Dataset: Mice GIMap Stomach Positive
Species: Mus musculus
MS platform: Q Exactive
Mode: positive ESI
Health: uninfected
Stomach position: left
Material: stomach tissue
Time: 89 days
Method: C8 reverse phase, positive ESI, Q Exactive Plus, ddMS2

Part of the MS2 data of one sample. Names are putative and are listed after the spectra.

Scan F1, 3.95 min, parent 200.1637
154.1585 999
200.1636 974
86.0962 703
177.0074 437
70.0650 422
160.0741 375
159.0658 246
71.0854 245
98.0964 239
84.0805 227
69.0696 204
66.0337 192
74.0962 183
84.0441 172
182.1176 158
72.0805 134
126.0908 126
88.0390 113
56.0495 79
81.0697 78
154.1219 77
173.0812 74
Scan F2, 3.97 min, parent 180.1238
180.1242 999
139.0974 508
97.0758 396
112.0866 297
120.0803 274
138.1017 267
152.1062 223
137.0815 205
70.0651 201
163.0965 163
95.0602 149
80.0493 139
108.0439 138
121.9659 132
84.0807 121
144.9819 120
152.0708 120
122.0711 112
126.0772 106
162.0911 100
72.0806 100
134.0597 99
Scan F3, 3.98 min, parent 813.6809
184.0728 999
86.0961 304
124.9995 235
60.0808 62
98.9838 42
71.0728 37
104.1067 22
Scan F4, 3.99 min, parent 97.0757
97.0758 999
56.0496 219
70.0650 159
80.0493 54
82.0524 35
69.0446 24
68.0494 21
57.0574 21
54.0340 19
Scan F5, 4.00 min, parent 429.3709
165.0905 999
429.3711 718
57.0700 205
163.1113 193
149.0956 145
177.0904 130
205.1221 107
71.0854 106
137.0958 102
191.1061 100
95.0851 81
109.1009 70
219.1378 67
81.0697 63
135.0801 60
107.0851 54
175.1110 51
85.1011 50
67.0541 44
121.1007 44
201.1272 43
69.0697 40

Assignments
F1 (200.1637): The ion is C11H22NO2+.
Peak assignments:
  m/z 56.0495 C3H6N+
  m/z 66.0337 C4H4N+
  m/z 69.0696 C5H9+
  m/z 70.0650 C4H8N+
  m/z 71.0854 C5H11+
  m/z 72.0805 C4H10N+
  m/z 74.0962 C4H12N+
  m/z 81.0697 C6H9+
  m/z 84.0441 C4H6NO+
  m/z 84.0805 C5H10N+
  m/z 86.0962 C5H12N+
  m/z 88.0390 C3H6NO2+
  m/z 98.0964 C6H12N+
  m/z 126.0908 C7H12NO+ (loss of C4H10O)
  m/z 154.1219 C9H16NO+ (loss of C2H6O)
  m/z 154.1585 C10H20N+ (loss of CH2O2)
  m/z 200.1636 C11H22NO2+ precursor
F2 (180.1238): The ion is C8H14N5+.
Possible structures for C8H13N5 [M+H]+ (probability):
  16% Cc1nc(N)nc(NC2(C)CC2)n1
  84% not listed
Peak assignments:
  m/z 70.0651 C4H8N+
  m/z 72.0806 C4H10N+
  m/z 80.0493 C5H6N+
  m/z 84.0807 C5H10N+ (loss of C3H4N4)
  m/z 95.0602 C5H7N2+ (loss of C3H7N3)
  m/z 97.0758 C5H9N2+ (loss of C3H5N3)
  m/z 112.0866 C5H10N3+ (loss of C3H4N2)
  m/z 122.0711 C6H8N3+ (loss of C2H6N2)
  m/z 137.0815 C6H9N4+ (loss of C2H5N)
  m/z 138.1017 C7H12N3+ (loss of CH2N2)
  m/z 139.0974 C6H11N4+ (loss of C2H3N)
  m/z 152.1062 C7H12N4+•
  m/z 163.0965 C8H11N4+ (loss of NH3)
  m/z 180.1242 C8H14N5+ precursor
F3 (813.6809): SM 42:2;O2, C47H93N2O6P, [M+H]+; sphingomyelin by its class-specific fragments.
Peak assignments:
  m/z 60.0808 C3H10N+
  m/z 86.0961 C5H12N+
  m/z 98.9838 H4O4P+
  m/z 124.9995 C2H6O4P+
  m/z 184.0728 C5H15NO4P+
F4 (97.0757): The ion is C5H9N2+.
Peak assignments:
  m/z 54.0340 C3H4N+ (loss of C2H5N)
  m/z 56.0496 C3H6N+ (loss of C2H3N)
  m/z 68.0494 C4H6N+ (loss of CH3N)
  m/z 69.0446 C3H5N2+ (loss of C2H4)
  m/z 70.0650 C4H8N+ (loss of HCN)
  m/z 80.0493 C5H6N+ (loss of NH3)
  m/z 97.0758 C5H9N2+ precursor
F5 (429.3709): The ion is C29H49O2+. Likely class: Prenol lipids.
Peak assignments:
  m/z 57.0700 C4H9+
  m/z 67.0541 C5H7+
  m/z 69.0697 C5H9+
  m/z 71.0854 C5H11+
  m/z 81.0697 C6H9+
  m/z 85.1011 C6H13+
  m/z 95.0851 C7H11+
  m/z 107.0851 C8H11+
  m/z 109.1009 C8H13+
  m/z 121.1007 C9H13+
  m/z 135.0801 C9H11O+
  m/z 137.0958 C9H13O+
  m/z 149.0956 C10H13O+
  m/z 163.1113 C11H15O+
  m/z 165.0905 C10H13O2+
  m/z 175.1110 C12H15O+
  m/z 177.0904 C11H13O2+
  m/z 191.1061 C12H15O2+
  m/z 201.1272 C14H17O+
  m/z 205.1221 C13H17O2+
  m/z 219.1378 C14H19O2+
  m/z 429.3711 C29H49O2+ precursor
